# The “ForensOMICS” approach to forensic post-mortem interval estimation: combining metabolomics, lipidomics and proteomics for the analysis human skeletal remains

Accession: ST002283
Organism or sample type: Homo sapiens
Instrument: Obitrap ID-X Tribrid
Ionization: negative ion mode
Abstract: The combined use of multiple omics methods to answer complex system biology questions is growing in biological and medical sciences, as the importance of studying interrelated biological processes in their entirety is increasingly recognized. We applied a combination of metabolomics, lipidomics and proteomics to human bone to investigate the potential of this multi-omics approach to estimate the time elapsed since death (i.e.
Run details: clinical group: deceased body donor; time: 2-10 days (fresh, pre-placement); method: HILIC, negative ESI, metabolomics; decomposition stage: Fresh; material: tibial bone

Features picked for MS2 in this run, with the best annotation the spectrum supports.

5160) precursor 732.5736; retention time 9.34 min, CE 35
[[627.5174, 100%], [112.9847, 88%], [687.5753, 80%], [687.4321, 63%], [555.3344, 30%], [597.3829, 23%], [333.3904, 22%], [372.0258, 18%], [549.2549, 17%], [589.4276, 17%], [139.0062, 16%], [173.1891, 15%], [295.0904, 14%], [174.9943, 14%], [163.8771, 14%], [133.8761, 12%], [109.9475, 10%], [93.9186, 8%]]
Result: The ion is C42H79NNaO7-. This ion alone may not settle the call. (p = 0.98).
Assigned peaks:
  173.1891 C11H25O-
  112.9847 C2H2NaO4-

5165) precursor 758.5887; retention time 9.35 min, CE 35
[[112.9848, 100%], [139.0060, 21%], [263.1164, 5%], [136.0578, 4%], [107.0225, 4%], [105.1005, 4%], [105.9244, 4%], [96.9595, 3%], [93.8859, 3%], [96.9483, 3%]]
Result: The ion is C44H81NNaO7-. This ion alone may not settle the call. (p = 0.98).
Assigned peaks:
  112.9848 C2H2NaO4-

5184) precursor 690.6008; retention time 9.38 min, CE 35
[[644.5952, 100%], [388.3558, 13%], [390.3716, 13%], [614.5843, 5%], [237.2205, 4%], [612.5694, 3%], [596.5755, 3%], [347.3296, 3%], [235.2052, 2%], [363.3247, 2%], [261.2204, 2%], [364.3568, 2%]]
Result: The ion is C43H80NO5-. (p = 1.00).
Assigned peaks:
  644.5952 C42H78NO3- loss of CH2O2
  614.5843 C41H76NO2- loss of C2H4O3
  390.3716 C26H48NO-
  388.3558 C26H46NO-
  237.2205 C16H29O-

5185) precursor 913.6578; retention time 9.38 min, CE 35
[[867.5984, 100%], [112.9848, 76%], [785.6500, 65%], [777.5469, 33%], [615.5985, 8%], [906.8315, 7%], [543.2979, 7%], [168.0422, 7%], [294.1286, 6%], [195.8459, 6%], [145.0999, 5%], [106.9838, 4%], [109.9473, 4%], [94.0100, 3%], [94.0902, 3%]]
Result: The ion is C48H95N2NaO10P-. This ion alone may not settle the call. (p = 0.95).
Assigned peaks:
  867.5984 C47H89NaO10P- loss of CH6N2
  112.9848 C2H2NaO4-

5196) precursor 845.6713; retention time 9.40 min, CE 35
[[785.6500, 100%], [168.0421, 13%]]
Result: Likely formula C46H93N2O6P ([M+HCOO]-, ion C47H94N2O8P-). (p = 0.91).
Assigned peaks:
  785.6500 C45H90N2O6P- loss of C2H4O2
  168.0421 C4H11NO4P-

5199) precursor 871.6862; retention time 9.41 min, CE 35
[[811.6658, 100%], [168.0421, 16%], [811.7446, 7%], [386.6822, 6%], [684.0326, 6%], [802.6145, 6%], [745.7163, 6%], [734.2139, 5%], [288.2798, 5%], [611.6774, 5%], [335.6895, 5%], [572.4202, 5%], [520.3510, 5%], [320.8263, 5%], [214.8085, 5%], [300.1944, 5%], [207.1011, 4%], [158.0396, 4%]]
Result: Level 3: SM 43:2;O2 | C48H95N2O6P | [M+HCOO]-. Only the total of carbons and double bonds is known.
Assigned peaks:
  811.6658 C47H92N2O6P- loss of C2H4O2
  745.7163 C48H93N2O3- loss of CH3O5P
  207.1011 C12H15O3-
  168.0421 C4H11NO4P-

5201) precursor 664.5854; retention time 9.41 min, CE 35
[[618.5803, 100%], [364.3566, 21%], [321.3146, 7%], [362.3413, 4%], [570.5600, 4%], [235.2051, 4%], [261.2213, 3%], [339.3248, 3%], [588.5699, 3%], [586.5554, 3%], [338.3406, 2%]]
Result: The ion is C41H78NO5-. (p = 1.00).
Assigned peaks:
  618.5803 C40H76NO3- loss of CH2O2
  570.5600 C39H72NO- loss of C2H6O4
  364.3566 C24H46NO-
  362.3413 C24H44NO-
  321.3146 C22H41O-

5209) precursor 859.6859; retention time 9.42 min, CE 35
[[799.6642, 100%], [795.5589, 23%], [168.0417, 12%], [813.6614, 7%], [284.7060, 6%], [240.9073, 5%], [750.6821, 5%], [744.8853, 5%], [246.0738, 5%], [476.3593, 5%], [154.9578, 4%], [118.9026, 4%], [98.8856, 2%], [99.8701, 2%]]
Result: Lipid: SM 42:1;O2 (C47H95N2O6P, [M+HCOO]-).
Assigned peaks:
  799.6642 C46H92N2O6P- loss of C2H4O2
  168.0417 C4H11NO4P-
